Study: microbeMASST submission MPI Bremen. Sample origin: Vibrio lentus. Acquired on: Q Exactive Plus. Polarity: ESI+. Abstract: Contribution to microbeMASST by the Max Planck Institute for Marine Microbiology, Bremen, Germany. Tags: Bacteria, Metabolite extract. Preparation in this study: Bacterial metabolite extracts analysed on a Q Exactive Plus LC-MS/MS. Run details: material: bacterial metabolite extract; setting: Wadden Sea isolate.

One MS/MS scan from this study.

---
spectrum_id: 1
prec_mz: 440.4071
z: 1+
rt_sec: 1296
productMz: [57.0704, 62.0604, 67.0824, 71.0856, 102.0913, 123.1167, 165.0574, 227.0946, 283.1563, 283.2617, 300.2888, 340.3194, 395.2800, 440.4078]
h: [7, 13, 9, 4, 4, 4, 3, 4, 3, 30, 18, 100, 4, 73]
ion: ["C4H9+", "C2H8NO+", null, null, "C5H12NO+", "C9H15+", null, null, null, "C18H35O2+", "C18H38NO2+", "C21H42NO2+", null, "C27H54NO3+ precursor"]
Ion C27H54NO3+, likely [M+H]+ of C27H53NO3; structure open.
Structure candidates for C27H53NO3 [M+H]+, most likely first: CCCCCCCCCCCCCCCC(=O)OCCN1C(C)(C)CC(O)CC1(C)C (in silico) (15%); something else (85%)
